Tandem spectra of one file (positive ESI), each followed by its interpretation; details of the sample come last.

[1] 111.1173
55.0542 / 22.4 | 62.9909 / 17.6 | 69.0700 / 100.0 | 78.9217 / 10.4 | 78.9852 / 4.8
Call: The ion is C8H15+. Estimated probability 0.98. RT = 507 s.
Annotated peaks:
  55.0542 C4H7+
  69.0700 C5H9+

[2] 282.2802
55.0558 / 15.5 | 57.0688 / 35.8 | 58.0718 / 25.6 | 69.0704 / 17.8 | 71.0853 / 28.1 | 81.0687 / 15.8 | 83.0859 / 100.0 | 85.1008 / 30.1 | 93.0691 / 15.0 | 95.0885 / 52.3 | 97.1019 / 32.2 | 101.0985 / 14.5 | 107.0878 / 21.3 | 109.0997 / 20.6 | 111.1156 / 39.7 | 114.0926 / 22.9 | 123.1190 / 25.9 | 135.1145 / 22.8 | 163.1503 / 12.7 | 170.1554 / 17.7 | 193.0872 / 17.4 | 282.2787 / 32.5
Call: The ion is C18H36NO+. Estimated probability 0.98. RT = 935 s.
Annotated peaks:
  57.0688 C4H9+
  69.0704 C5H9+
  71.0853 C5H11+
  81.0687 C6H9+
  83.0859 C6H11+
  85.1008 C6H13+
  93.0691 C7H9+
  97.1019 C7H13+
  111.1156 C8H15+
  114.0926 C6H12NO+
  170.1554 C10H20NO+
  282.2787 C18H36NO+ (precursor)

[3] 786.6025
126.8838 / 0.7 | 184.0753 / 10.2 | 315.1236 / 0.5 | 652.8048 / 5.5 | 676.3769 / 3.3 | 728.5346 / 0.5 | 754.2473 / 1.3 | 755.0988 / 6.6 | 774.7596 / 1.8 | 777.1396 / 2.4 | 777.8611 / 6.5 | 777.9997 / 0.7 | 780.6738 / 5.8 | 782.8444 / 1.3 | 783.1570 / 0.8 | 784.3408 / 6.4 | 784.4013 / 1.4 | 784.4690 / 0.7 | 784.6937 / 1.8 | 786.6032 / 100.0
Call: [M+H]+ of PC 36:2, C44H84NO8P (rule-based lipid annotation). RT = 916 s.
Annotated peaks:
  184.0753 C12H10NO+
  315.1236 C18H19O5+
  786.6032 C44H85NO8P+ (precursor)

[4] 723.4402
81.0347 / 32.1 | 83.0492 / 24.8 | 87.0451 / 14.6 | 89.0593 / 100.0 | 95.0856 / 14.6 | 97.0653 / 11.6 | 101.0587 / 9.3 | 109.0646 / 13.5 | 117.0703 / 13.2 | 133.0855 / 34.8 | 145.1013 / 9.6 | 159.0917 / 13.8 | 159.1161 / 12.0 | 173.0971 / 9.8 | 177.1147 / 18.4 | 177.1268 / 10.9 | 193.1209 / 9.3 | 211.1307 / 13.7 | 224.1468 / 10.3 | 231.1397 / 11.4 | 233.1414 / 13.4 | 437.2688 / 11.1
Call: C32H66O17, seen as [M+H]+; assigned to HO-PEG16-OH, OCCOCCOCCOCCOCCOCCOCCOCCOCCOCCOCCOCCOCCOCCOCCOCCO. Estimated probability 0.93. RT = 735 s.
Annotated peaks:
  81.0347 C5H5O+
  83.0492 C5H7O+
  87.0451 C4H7O2+
  89.0593 C4H9O2+
  95.0856 C7H11+
  97.0653 C6H9O+
  101.0587 C5H9O2+
  109.0646 C7H9O+
  117.0703 C9H9+
  133.0855 C6H13O3+
  145.1013 C11H13+
  159.1161 C12H15+
  173.0971 C12H13O+
  177.1268 C12H17O+
  193.1209 C12H17O2+
  231.1397 C15H19O2+
Possible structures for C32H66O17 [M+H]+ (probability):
  0.93 HO-PEG16-OH, OCCOCCOCCOCCOCCOCCOCCOCCOCCOCCOCCOCCOCCOCCOCCOCCO
  0.07 not listed

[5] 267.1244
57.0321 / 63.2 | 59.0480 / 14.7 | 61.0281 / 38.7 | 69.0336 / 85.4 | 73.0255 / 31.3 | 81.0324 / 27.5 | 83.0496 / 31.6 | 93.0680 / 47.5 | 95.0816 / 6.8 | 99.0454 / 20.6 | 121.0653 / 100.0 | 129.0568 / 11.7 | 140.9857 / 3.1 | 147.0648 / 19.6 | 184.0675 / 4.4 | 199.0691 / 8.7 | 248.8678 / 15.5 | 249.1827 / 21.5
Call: The ion is C14H19O5+. Estimated probability 1.00. RT = 802 s.
Annotated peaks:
  59.0480 C3H7O+
  61.0281 C2H5O2+
  69.0336 C4H5O+
  81.0324 C5H5O+
  83.0496 C5H7O+
  99.0454 C5H7O2+
  121.0653 C8H9O+
  147.0648 C6H11O4+
Possible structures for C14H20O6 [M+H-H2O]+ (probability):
  0.06 Cc1ccc(C2OC(CO)C(O)C(C(O)CO)O2)cc1
  0.06 Cc1ccc(C2OCC(O)C(C(O)C(O)CO)O2)cc1
  0.88 not listed

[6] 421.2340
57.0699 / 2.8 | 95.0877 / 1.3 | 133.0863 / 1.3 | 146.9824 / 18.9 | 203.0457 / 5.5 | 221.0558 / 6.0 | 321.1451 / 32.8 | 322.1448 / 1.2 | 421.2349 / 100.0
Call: C18H39NaO7P+; most likely C18H39O7P as [M+Na]+. No structure assigned. Likely class: Organic phosphoric acids and derivatives. Estimated probability 0.98. RT = 964 s.
Annotated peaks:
  57.0699 C4H9+
  146.9824 C2H5NaO4P+
  321.1451 C12H27NaO6P+
  421.2349 C18H39NaO7P+ (precursor)
Possible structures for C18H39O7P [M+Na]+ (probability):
  0.17 Tri(butoxyethyl)phosphate, CCCCOCCOP(=O)(OCCOCCCC)OCCOCCCC
  0.83 not listed

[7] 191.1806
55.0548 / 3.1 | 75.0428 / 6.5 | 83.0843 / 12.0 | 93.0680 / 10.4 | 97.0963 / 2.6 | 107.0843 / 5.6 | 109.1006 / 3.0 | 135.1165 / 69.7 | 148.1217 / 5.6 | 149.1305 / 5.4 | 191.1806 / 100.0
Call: The ion is C14H23+. Estimated probability 1.00. RT = 883 s.
Annotated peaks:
  55.0548 C4H7+
  83.0843 C6H11+
  107.0843 C8H11+
  109.1006 C8H13+
  135.1165 C10H15+
  191.1806 C14H23+ (precursor)
Possible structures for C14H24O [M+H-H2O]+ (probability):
  0.08 CC(C)=CC1(O)C2(C)CCC(C2)C1(C)C
  0.04 2-methyl-4-(2,6,6-trimethylcyclohexen-1-yl)but-3-en-2-ol, CC1=C(C=CC(C)(C)O)C(C)(C)CCC1
  0.03 1,2,3,3,5,6-hexamethylbicyclo[2.2.2]oct-5-en-2-ol, CC1=C(C)C2(C)CCC1C(C)(C)C2(C)O
  0.85 not listed

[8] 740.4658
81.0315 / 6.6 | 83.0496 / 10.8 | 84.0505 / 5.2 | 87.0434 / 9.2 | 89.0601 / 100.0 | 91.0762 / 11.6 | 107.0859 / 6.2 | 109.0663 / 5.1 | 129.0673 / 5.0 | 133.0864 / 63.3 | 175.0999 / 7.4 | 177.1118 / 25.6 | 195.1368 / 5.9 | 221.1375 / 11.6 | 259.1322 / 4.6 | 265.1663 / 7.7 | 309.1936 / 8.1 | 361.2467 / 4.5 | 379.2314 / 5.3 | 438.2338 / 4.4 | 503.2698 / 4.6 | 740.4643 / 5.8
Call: C32H66O17, seen as [M+NH4]+; assigned to HO-PEG16-OH, OCCOCCOCCOCCOCCOCCOCCOCCOCCOCCOCCOCCOCCOCCOCCOCCO. Estimated probability 1.00. RT = 605 s.
Annotated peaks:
  83.0496 C5H7O+
  87.0434 C4H7O2+
  89.0601 C4H9O2+
  91.0762 C4H11O2+
  107.0859 C8H11+
  133.0864 C6H13O3+
  177.1118 C8H17O4+
  195.1368 C12H19O2+
  221.1375 C10H21O5+
  259.1322 C16H19O3+
  265.1663 C12H25O6+
  379.2314 C18H35O8+
  740.4643 C32H70NO17+ (precursor)
Possible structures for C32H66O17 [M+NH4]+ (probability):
  1.00 HO-PEG16-OH, OCCOCCOCCOCCOCCOCCOCCOCCOCCOCCOCCOCCOCCOCCOCCOCCO
  0.00 not listed

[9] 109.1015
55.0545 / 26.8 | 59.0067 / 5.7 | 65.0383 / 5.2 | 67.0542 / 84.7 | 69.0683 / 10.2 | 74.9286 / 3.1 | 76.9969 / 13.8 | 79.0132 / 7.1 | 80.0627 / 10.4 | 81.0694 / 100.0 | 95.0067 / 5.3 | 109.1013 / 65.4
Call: The ion is C8H13+. Estimated probability 0.99. RT = 567 s.
Annotated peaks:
  55.0545 C4H7+
  65.0383 C5H5+
  67.0542 C5H7+
  81.0694 C6H9+
  109.1013 C8H13+ (precursor)

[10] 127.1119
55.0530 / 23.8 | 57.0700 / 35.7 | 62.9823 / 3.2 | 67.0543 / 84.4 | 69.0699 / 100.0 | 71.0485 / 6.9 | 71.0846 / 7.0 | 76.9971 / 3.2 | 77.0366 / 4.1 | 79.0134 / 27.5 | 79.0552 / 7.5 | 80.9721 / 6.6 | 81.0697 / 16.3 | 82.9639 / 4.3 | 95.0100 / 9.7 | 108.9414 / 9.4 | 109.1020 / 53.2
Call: C8H15O+; most likely C8H14O as [M+H]+. No structure assigned. Likely class: Organooxygen compounds. Estimated probability 0.79. RT = 567 s.
Annotated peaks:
  55.0530 C4H7+
  57.0700 C4H9+
  67.0543 C5H7+
  69.0699 C5H9+
  71.0485 C4H7O+
  71.0846 C5H11+
  79.0552 C6H7+
  81.0697 C6H9+
  109.1020 C8H13+
Possible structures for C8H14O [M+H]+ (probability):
  0.19 sulcatone, CC(=O)CCC=C(C)C
  0.07 5-Octen-2-one, CCC=CCCC(C)=O
  0.04 3,3-dimethylcyclohexan-1-one, CC1(C)CCCC(=O)C1
  0.03 5-Methyl-5-hepten-2-one, CC=C(C)CCC(C)=O
  0.67 not listed

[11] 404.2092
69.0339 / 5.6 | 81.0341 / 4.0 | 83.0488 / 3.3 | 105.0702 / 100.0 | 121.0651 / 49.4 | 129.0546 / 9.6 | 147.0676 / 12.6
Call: C22H30NO6+; most likely C22H26O6 as [M+NH4]+. No structure assigned. Estimated probability 0.97. RT = 799 s.
Annotated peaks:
  69.0339 C4H5O+
  105.0702 C8H9+
  121.0651 C8H9O+
  129.0546 C6H9O3+
Possible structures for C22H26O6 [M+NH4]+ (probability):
  0.31 Cc1ccc(C2OC3COC(c4ccc(C)cc4)OC3C(C(O)CO)O2)cc1
  0.09 Cc1ccc(C2OCC(C(O)C(O)C3COC(c4ccc(C)cc4)O3)O2)cc1
  0.04 Cc1ccccc1C1OC2COC(c3ccccc3C)OC2C(C(O)CO)O1
  0.03 Cc1ccc(C2OCC(C3OC(c4ccc(C)cc4)OC3C(O)CO)O2)cc1
  0.53 not listed

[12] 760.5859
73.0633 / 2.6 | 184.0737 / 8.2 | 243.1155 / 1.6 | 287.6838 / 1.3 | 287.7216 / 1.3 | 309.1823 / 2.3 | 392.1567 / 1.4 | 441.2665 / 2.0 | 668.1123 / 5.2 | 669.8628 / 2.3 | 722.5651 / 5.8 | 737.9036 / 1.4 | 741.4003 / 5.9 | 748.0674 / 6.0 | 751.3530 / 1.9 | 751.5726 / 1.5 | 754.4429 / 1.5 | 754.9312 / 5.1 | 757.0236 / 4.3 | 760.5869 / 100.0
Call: PC 34:1, C42H82NO8P, [M+H]+; phosphatidylcholine by its class-specific fragments. RT = 870 s.
Annotated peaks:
  184.0737 C5H15NO4P+
  309.1823 C14H30O5P+
  722.5651 C39H81NO8P+
  760.5869 C42H83NO8P+ (precursor)

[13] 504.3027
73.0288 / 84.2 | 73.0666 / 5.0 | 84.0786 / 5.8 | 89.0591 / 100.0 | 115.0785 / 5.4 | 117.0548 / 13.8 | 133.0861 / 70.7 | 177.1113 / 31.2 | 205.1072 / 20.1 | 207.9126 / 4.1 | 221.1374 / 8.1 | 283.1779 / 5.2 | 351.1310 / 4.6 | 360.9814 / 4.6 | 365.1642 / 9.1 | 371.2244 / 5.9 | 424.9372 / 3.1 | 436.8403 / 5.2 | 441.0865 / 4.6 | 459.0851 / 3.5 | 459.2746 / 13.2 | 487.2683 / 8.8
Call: C21H46NO12+; most likely C21H42O12 as [M+NH4]+. No structure assigned. Likely class: Carboxylic acids and derivatives. Estimated probability 0.91. RT = 545 s.
Annotated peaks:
  73.0288 C3H5O2+
  89.0591 C4H9O2+
  117.0548 C5H9O3+
  133.0861 C6H13O3+
  177.1113 C8H17O4+
  205.1072 C9H17O5+
  221.1374 C10H21O5+

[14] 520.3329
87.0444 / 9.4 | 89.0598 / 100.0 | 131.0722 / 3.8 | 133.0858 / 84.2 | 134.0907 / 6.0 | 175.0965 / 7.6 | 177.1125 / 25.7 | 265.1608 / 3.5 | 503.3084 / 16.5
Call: undecaethylene glycol, C22H46O12, [M+NH4]+, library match (level 2). SMILES OCCOCCOCCOCCOCCOCCOCCOCCOCCOCCOCCO. RT = 525 s.
Annotated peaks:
  87.0444 C4H7O2+
  89.0598 C4H9O2+
  133.0858 C6H13O3+
  175.0965 C8H15O4+
  177.1125 C8H17O4+
  503.3084 C22H47O12+

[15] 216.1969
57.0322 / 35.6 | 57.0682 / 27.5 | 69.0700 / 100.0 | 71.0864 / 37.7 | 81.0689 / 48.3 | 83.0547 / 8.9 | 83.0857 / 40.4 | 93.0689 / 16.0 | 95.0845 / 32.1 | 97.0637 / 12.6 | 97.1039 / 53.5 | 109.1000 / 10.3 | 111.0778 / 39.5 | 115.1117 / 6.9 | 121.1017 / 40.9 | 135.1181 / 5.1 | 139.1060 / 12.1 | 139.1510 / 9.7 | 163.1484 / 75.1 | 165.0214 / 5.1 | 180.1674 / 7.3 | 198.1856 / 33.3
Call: The ion is C12H26NO2+. Likely class: Fatty Acyls. Estimated probability 0.99. RT = 757 s.
Annotated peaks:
  57.0322 C3H5O+
  69.0700 C5H9+
  71.0864 C5H11+
  81.0689 C6H9+
  83.0857 C6H11+
  93.0689 C7H9+
  95.0845 C7H11+
  97.0637 C6H9O+
  109.1000 C8H13+
  115.1117 C7H15O+
  121.1017 C9H13+
  135.1181 C10H15+
  163.1484 C12H19+
  198.1856 C12H24NO+

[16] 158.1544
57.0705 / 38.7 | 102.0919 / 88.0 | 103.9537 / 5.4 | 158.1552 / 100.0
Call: C9H20NO+; most likely C9H19NO as [M+H]+. No structure assigned. Estimated probability 0.92. RT = 783 s.
Annotated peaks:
  57.0705 C4H9+
  102.0919 C5H12NO+
  158.1552 C9H20NO+ (precursor)
Possible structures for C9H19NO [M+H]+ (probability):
  0.24 N-tert-butyl-2,2-dimethylpropanamide, CC(C)(C)NC(=O)C(C)(C)C
  0.04 N,N-dibutylformamide, CCCCN(C=O)CCCC
  0.72 not listed

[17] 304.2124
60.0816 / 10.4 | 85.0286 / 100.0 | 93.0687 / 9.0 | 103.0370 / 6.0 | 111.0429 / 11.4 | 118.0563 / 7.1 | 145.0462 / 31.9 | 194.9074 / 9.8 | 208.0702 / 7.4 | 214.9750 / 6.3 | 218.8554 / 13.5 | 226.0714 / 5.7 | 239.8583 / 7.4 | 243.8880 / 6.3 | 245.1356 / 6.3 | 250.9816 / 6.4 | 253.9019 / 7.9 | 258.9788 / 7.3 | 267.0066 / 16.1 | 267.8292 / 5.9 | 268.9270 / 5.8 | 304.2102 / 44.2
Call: acylcarnitine; CAR 8:0;O; C15H29NO5; [M+H]+. The places of the oxygens and of any double bond are not determined. RT = 514 s.
Annotated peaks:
  60.0816 C3H10N+
  85.0286 C4H5O2+
  93.0687 C7H9+
  111.0429 C6H7O2+
  304.2102 C15H30NO5+ (precursor)

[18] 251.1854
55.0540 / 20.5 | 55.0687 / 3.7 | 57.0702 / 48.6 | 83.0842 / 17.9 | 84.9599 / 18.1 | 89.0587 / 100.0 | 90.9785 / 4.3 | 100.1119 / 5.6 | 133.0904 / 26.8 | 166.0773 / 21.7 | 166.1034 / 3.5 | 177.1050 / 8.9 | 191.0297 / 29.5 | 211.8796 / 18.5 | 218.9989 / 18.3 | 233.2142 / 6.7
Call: C12H27O5+; most likely C12H26O5 as [M+H]+. No structure assigned. Likely class: Organooxygen compounds. Estimated probability 0.93. RT = 658 s.
Annotated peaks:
  55.0540 C4H7+
  57.0702 C4H9+
  83.0842 C6H11+
  89.0587 C4H9O2+
Possible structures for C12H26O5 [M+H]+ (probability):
  0.31 Tetraethyleneglycol monobutyl ether, CCCCOCCOCCOCCOCCO
  0.69 not listed

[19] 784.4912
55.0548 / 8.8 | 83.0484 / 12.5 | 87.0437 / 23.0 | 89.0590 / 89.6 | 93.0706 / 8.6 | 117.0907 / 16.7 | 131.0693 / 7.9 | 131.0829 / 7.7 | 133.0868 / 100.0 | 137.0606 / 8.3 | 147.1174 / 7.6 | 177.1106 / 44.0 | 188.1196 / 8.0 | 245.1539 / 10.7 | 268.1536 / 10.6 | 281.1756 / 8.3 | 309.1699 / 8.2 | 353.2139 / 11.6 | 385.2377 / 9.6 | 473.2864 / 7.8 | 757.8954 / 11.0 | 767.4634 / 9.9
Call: C34H70O18, seen as [M+NH4]+; assigned to HO-PEG17-OH, OCCOCCOCCOCCOCCOCCOCCOCCOCCOCCOCCOCCOCCOCCOCCOCCOCCO. Estimated probability 1.00. RT = 617 s.
Annotated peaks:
  55.0548 C4H7+
  83.0484 C5H7O+
  87.0437 C4H7O2+
  89.0590 C4H9O2+
  93.0706 C7H9+
  117.0907 C6H13O2+
  131.0693 C6H11O3+
  133.0868 C6H13O3+
  137.0606 C8H9O2+
  147.1174 C11H15+
  245.1539 C16H21O2+
  268.1536 C14H22NO4+
  281.1756 C16H25O4+
  309.1699 C17H25O5+
  385.2377 C24H33O4+
  767.4634 C34H71O18+
Possible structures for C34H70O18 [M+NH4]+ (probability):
  1.00 HO-PEG17-OH, OCCOCCOCCOCCOCCOCCOCCOCCOCCOCCOCCOCCOCCOCCOCCOCCOCCO
  0.00 not listed

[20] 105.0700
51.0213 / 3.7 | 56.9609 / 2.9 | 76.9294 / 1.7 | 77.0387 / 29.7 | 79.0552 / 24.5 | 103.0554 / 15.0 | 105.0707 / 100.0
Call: The ion is C8H9+. Estimated probability 1.00. RT = 801 s.
Annotated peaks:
  77.0387 C6H5+
  79.0552 C6H7+
  105.0707 C8H9+ (precursor)

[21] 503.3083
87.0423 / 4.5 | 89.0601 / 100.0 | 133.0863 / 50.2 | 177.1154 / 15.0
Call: [M+H]+, C22H46O12, OCCOCCOCCOCCOCCOCCOCCOCCOCCOCCOCCO, undecaethylene glycol [level 2]. RT = 524 s.
Annotated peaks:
  89.0601 C4H9O2+
  133.0863 C6H13O3+

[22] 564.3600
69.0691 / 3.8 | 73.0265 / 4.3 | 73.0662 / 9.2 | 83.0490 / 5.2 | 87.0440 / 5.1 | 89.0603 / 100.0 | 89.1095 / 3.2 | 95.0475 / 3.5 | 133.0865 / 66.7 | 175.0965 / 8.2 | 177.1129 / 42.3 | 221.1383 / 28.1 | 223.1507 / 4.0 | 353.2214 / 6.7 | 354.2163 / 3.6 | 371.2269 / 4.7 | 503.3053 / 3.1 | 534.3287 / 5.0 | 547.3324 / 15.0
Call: C24H50O13, [M+NH4]+: dodecaethylene glycol or an isomer (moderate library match). OCCOCCOCCOCCOCCOCCOCCOCCOCCOCCOCCOCCO. (Organic oxygen compounds / Organooxygen compounds). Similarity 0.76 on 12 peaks. RT = 544 s.
Annotated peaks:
  73.0662 C4H9O+
  87.0440 C4H7O2+
  89.0603 C4H9O2+
  133.0865 C6H13O3+
  175.0965 C8H15O4+
  177.1129 C8H17O4+
  221.1383 C10H21O5+
  503.3053 C22H47O12+
  547.3324 C24H51O13+

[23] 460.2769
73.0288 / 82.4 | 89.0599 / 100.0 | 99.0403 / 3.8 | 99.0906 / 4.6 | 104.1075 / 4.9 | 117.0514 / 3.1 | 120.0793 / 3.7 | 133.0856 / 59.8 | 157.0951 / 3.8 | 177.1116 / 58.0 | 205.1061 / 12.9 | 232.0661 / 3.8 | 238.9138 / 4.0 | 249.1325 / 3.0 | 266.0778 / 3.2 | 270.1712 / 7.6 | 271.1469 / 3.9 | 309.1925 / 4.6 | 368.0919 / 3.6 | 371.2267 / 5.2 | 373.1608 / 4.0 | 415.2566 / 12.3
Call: C19H42NO11+; most likely C19H38O11 as [M+NH4]+. No structure assigned. Likely class: Carboxylic acids and derivatives. Estimated probability 0.94. RT = 523 s.
Annotated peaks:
  73.0288 C3H5O2+
  89.0599 C4H9O2+
  133.0856 C6H13O3+
  177.1116 C8H17O4+
  205.1061 C9H17O5+
  309.1925 C14H29O7+
  371.2267 C16H35O9+
  415.2566 C18H39O10+
Possible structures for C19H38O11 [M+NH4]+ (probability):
  0.21 O=COCCOCCOCCOCCOCCOCCOCCOCCOCCO (in silico)
  0.79 not listed

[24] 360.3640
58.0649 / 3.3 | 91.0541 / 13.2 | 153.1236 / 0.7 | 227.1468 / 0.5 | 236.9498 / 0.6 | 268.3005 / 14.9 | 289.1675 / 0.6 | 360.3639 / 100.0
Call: [M]+ of C25H46N: Cetalkonium, CCCCCCCCCCCCCCCC[N+](C)(C)Cc1ccccc1, or an isomer much like it. Estimated probability 0.96. RT = 965 s.
Annotated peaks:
  58.0649 C3H8N+
  91.0541 C7H7+
  268.3005 C18H38N+
  360.3639 C25H46N+ (precursor)
Possible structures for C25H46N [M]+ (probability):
  0.96 Cetalkonium, CCCCCCCCCCCCCCCC[N+](C)(C)Cc1ccccc1
  0.04 not listed

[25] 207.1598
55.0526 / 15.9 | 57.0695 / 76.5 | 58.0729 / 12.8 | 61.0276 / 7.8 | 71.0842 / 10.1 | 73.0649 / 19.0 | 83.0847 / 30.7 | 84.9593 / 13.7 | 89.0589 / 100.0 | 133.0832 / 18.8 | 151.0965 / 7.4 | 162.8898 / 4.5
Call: The ion is C10H23O4+. Estimated probability 1.00. RT = 629 s.
Annotated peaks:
  57.0695 C4H9+
  61.0276 C2H5O2+
  71.0842 C5H11+
  73.0649 C4H9O+
  83.0847 C6H11+
  89.0589 C4H9O2+
  151.0965 C6H15O4+

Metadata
Species: Mus musculus
Instrument: 6545 Q-TOF LC/MS
Treatment: ARDS, LPS
Latitude and longitude as deposited: 40.00 N, 83.02 W
Extract: chloroform-methanol-water (1:3:1)
Material: bronchoalveolar lavage fluid
Health: ARDS
Project: Untargeted metabolomics of mice BALF (treatment of ARDS with EVs) (POS mode 1E4 1E3)
Keywords: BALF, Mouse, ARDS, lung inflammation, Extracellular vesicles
